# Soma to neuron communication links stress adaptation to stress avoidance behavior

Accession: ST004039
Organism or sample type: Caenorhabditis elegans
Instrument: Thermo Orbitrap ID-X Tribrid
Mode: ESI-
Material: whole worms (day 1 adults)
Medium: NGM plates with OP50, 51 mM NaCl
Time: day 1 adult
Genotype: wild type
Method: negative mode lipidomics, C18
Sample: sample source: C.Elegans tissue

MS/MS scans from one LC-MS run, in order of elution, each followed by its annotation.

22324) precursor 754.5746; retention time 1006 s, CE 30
SMALL at m/z 140.012 196.038 281.248 295.264 308.267 446.304 [C23H45NO5P-] 464.314 [C23H47NO6P-] 754.576 [precursor].
LARGE at m/z 307.264 [C20H35O2-].
ID: [M-H]- of PE O-38:3, C43H82NO7P.

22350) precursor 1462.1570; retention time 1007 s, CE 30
SMALL at m/z 282.252 448.320 466.330 [C23H49NO6P-] 731.579.
LARGE at m/z 281.248 [C18H33O2-] 730.575.
ID: The ion is C82H163N2O14P2-. Likely class: Glycerophospholipids. Another ion of the same compound would help confirm this.

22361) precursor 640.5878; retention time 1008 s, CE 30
SMALL at m/z 94.997 241.217 [C15H29O2-] 253.219 309.317 354.338 [C22H44NO2-] 398.364 [C24H48NO3-] 410.362.
LARGE at m/z 355.322 [C22H43O3-] 640.589 [precursor].
ID: [M-H]- of Cer 39:0;O4, C39H79NO5.

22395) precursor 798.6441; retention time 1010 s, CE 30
SMALL at m/z 179.056 [C6H11O6-] 266.248 [C17H32NO-] 323.331 369.336 [C23H45O3-] 394.369 [C25H48NO2-] 619.589 637.596.
LARGE at m/z 89.024 [C3H5O3-] 101.024 [C4H5O3-] 113.024 [C5H5O3-] 119.035 [C4H7O4-] 618.583 [C40H76NO3-] 636.593 [C40H78NO4-] 798.647 [precursor].
ID: [M-H]- of HexCer 40:1;O3, C46H89NO9.

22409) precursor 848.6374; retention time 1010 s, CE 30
SMALL at m/z 168.044 255.234 [C16H31O2-] 269.251 283.223 283.231 284.268 297.278 311.296 [C20H39O2-] 394.783 448.986 774.602 [C43H85NO8P- loss of C3H6O2] 775.617.
LARGE at m/z 283.264 [C18H35O2-].
ID: Lipid: PC 18:0_18:0 (C44H88NO8P, [M+CH3COO]-).

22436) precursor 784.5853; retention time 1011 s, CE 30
SMALL at m/z 140.011 [C2H7NO4P-] 196.038 280.236 281.250 293.249 [C19H33O2-] 295.261 309.279 311.297 325.360 326.314 522.353 784.587 [precursor].
LARGE at m/z 279.233 [C18H31O2-] 325.311 [C21H41O2-].
ID: Level 3: PE 18:2_21:0 | C44H84NO8P | [M-H]-.

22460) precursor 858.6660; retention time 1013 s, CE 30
SMALL at m/z 113.024 [C5H5O3-] 179.056 [C6H11O6-] 266.249 [C17H32NO-] 281.248 [C18H33O2-] 394.369 [C25H48NO2-] 619.586 784.620 799.649.
LARGE at m/z 101.024 [C4H5O3-] 119.035 [C4H7O4-] 295.264 [C19H35O2-] 618.583 [C40H76NO3-] 636.594 [C40H78NO4-] 798.646 [C46H88NO9- loss of C2H4O2].
ID: Likely formula C46H89NO9 ([M+CH3COO]-, ion C48H92NO11-). Likely class: Fatty Acyls.

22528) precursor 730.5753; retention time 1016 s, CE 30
SMALL at m/z 267.233 281.278 282.252 448.319 [C23H47NO5P-] 466.330 [C23H49NO6P-] 730.576 [precursor].
LARGE at m/z 281.249 [C18H33O2-].
ID: Likely formula C41H82NO7P ([M-H]-, ion C41H81NO7P-). Likely class: Glycerophospholipids.

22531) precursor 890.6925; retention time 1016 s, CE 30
SMALL at m/z 113.024 [C5H5O3-] 143.035 [C6H7O4-] 149.046 [C5H9O5-] 179.056 [C6H11O6-] 337.349 383.353 [C24H47O3-] 439.397 650.610 [C41H80NO4-] 668.619 [C41H82NO5-] 831.673.
LARGE at m/z 101.024 [C4H5O3-] 119.035 [C4H7O4-] 438.395 [C27H52NO3-] 830.673 [C47H92NO10- loss of C2H4O2].
ID: Likely formula C47H93NO10 ([M+CH3COO]-, ion C49H96NO12-).

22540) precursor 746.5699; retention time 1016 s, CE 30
SMALL at m/z 140.012 [C2H7NO4P-] 196.038 [C5H11NO5P-] 255.234 270.255 299.040 311.296 [C20H39O2-] 522.356 [C26H53NO7P-] 689.274 746.572 [precursor].
LARGE at m/z 241.217 [C15H29O2-] 269.248 [C17H33O2-] 297.279 [C19H37O2-] 325.311 [C21H41O2-].
ID: phosphatidylethanolamine; PE 36:0; C41H82NO8P; [M-H]-. Only the total of carbons and double bonds is known.

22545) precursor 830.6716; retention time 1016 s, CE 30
SMALL at m/z 113.024 [C5H5O3-] 131.035 143.035 [C6H7O4-] 161.045 179.056 [C6H11O6-] 337.347 [C23H45O-] 383.353 [C24H47O3-] 439.397 668.620 [C41H82NO5-] 830.672 [precursor].
LARGE at m/z 89.024 [C3H5O3-] 101.024 [C4H5O3-] 119.035 [C4H7O4-] 438.395 [C27H52NO3-].
ID: [M-H]- of HexCer 41:0;O4, C47H93NO10.

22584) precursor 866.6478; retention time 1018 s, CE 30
SMALL at m/z 113.025 [C5H5O3-] 179.056 [C6H11O6-] 265.217 [C17H29O2-] 295.266 325.314 831.682.
LARGE at m/z 101.024 [C4H5O3-] 119.035 [C4H7O4-] 279.233 [C18H31O2-] 438.396 [C27H52NO3-] 784.587 [C45H83ClNO7- loss of C2H10O3] 830.669.
ID: [M+Cl]- of HexCer 41:0;O4, C47H93NO10.

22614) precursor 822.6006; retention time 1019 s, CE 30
SMALL at m/z 140.012 [C2H7NO4P-] 196.039 259.244 303.195 304.236 339.273 340.329 372.683 518.361 536.368 822.603 [precursor].
LARGE at m/z 303.233 [C20H31O2-] 339.326 [C22H43O2-].
ID: Fragments are those of a phosphatidylethanolamine. Mass fits PE 20:4_22:0, C47H86NO8P, as [M-H]-. Chain lengths come from the fragments; sn-positions and double-bond positions are open.

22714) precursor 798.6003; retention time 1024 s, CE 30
SMALL at m/z 140.012 [C2H7NO4P-] 196.038 282.252 310.284 716.556 798.605 [precursor].
LARGE at m/z 269.249 [C17H33O2-] 281.249 [C18H33O2-] 309.281 337.311 [C22H41O2-].
ID: Lipid: PE 40:2 (C45H86NO8P, [M-H]-). Sum composition; the individual chains are not resolved.

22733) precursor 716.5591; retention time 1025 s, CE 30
SMALL at m/z 78.959 238.822 267.235 269.210 269.216 269.286 270.253 281.248 446.302 464.314 [C23H47NO6P-] 655.615 656.610 716.561 [precursor].
LARGE at m/z 269.248 [C17H33O2-].
ID: Likely formula C40H80NO7P ([M-H]-, ion C40H79NO7P-). Likely class: Glycerophospholipids.

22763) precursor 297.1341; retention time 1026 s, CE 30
LARGE at m/z 58.063 59.014 [C2H3O2-] 87.008 [C3H3O3-] 121.030 [C7H5O2-] 186.191 215.093 [C10H15O5- loss of C5H6O].
ID: The ion is C15H21O6-.

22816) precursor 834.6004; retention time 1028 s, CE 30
SMALL at m/z 93.952 111.034 140.012 [C2H7NO4P-] 168.043 [C4H11NO4P-] 197.161 209.866 257.227 [C19H29-] 281.250 415.877 513.030 524.973 550.386 [C28H57NO7P-].
LARGE at m/z 301.217 [C20H29O2-] 353.342 [C23H45O2-].
ID: Fragments are those of a phosphatidylethanolamine. Mass fits PE 20:5_23:0, C48H86NO8P, as [M-H]-.

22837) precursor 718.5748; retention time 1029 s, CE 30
SMALL at m/z 241.217 255.232 270.252 448.320 466.330 [C23H49NO6P-] 718.575 [precursor].
LARGE at m/z 269.248 [C17H33O2-].
ID: The ion is C40H81NO7P-. Likely class: Glycerophospholipids.

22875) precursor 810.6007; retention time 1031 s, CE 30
SMALL at m/z 140.012 [C2H7NO4P-] 143.071 [C7H11O3-] 187.062 [C8H11O5-] 187.097 281.249 305.202 305.294 306.252 326.313 522.358 [C26H53NO7P-] 750.452 810.603 [precursor].
LARGE at m/z 305.248 [C20H33O2-] 325.311 [C21H41O2-].
ID: phosphatidylethanolamine; PE 20:3_21:0; C46H86NO8P; [M-H]-.

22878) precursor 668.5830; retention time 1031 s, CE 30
SMALL at m/z 75.009 254.250 [C16H32NO-] 284.262 309.317 337.314 354.341 355.322 362.343 380.354 [C24H46NO2-] 396.349 574.556 [C38H72NO2- loss of C2H6O4] 604.568 623.581.
LARGE at m/z 622.578 [C39H76NO4- loss of CH2O2].
ID: The ion is C40H78NO6-.

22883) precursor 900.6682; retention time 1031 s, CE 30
SMALL at m/z 276.138 277.184 279.194 280.237 281.250 295.264 [C19H35O2-] 323.296 [C21H39O2-] 340.331 564.402 [C29H59NO7P-] 603.450 826.634 [C47H89NO8P- loss of C3H6O2] 827.641.
LARGE at m/z 279.233 [C18H31O2-] 339.326 [C22H43O2-].
ID: [M+CH3COO]- of PC 40:2, C48H92NO8P (rule-based lipid annotation). Sum composition; the individual chains are not resolved.

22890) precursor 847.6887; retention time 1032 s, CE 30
SMALL at m/z 138.946 141.018 168.043 [C4H11NO4P-] 421.098 562.375 774.655.
LARGE at m/z 773.654 [C44H90N2O6P- loss of C3H6O2].
ID: [M+CH3COO]- of SM 40:0;O2, C45H93N2O6P.

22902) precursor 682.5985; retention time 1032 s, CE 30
SMALL at m/z 223.207 254.249 [C16H32NO-] 284.259 309.316 [C21H41O-] 337.311 354.337 355.321 380.353 [C24H46NO2-] 396.348 574.557 [C38H72NO2-] 590.553 604.566 623.581.
LARGE at m/z 622.578 [C39H76NO4- loss of C2H4O2].
ID: The ion is C41H80NO6-.

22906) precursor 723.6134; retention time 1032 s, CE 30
SMALL at m/z 100.005 129.057 533.529 551.541 [C36H71O3-] 663.594 [C42H79O5- loss of C2H4O2] 664.598 682.607.
LARGE at m/z 681.604 [C42H81O6- loss of C2H2O] 723.614 [precursor].
ID: The ion is C44H83O7-.

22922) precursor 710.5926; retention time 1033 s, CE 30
SMALL at m/z 115.846 136.829.
LARGE at m/z 87.009 [C3H3O3-] 88.004 [C2H2NO3-] 89.024 [C3H5O3-].
ID: C42H80NO7- fits the precursor and fragments; [M+CH3COO]- of C40H77NO5. Structure not assigned.

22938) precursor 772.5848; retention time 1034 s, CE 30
SMALL at m/z 140.011 [C2H7NO4P-] 196.037 253.218 [C16H29O2-] 267.232 [C17H31O2-] 282.252 295.264 [C19H35O2-] 309.280 312.300 339.327 508.339 [C25H51NO7P-] 772.584 [precursor].
LARGE at m/z 148.952 [C2NO5P-•] 281.248 [C18H33O2-] 311.295 [C20H39O2-].
ID: PE 18:1_20:0, C43H84NO8P, [M-H]-; phosphatidylethanolamine by its class-specific fragments.

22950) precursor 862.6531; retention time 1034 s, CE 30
SMALL at m/z 168.044 [C4H11NO4P-] 195.102 [C11H15O3-] 195.140 [C12H19O2-] 239.094 241.216 [C15H29O2-] 339.327 [C22H43O2-] 354.046 454.115 789.627.
LARGE at m/z 269.249 [C17H33O2-] 283.265 [C18H35O2-] 297.281 [C19H37O2-] 311.296 [C20H39O2-] 788.616 [C44H87NO8P- loss of C3H6O2].
ID: Fragments are those of a phosphatidylcholine. Mass fits PC 37:0, C45H90NO8P, as [M+CH3COO]-.

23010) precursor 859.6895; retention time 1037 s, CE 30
SMALL at m/z 122.985 168.043 [C4H11NO4P-] 786.657.
LARGE at m/z 785.654 [C45H90N2O6P- loss of C3H6O2].
ID: [M+CH3COO]- of SM 41:1;O2, C46H93N2O6P.

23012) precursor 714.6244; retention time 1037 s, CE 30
SMALL at m/z 91.004 121.030 241.218 253.218 270.243 323.333 368.353 369.337 [C23H45O3-] 394.367 412.379 [C25H50NO3-] 424.379 [C26H50NO3-] 636.595 655.607.
LARGE at m/z 654.604 [C40H80NO5- loss of C2H4O2].
ID: The ion is C42H84NO7-. Likely class: Sphingolipids.

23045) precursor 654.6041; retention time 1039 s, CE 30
SMALL at m/z 241.217 [C15H29O2-] 253.217 [C16H29O2-] 270.243 [C16H32NO2-] 302.270 [C17H36NO3-] 323.332 [C22H43O-] 351.326 [C23H43O2-] 368.353 [C23H46NO2-] 394.370 [C25H48NO2-] 412.379 [C25H50NO3-] 424.379 [C26H50NO3-] 618.586 636.594 [C40H78NO4- loss of H2O].
LARGE at m/z 369.337 [C23H45O3-] 654.604 [precursor].
ID: The ion is C40H80NO5-. Likely class: Sphingolipids.
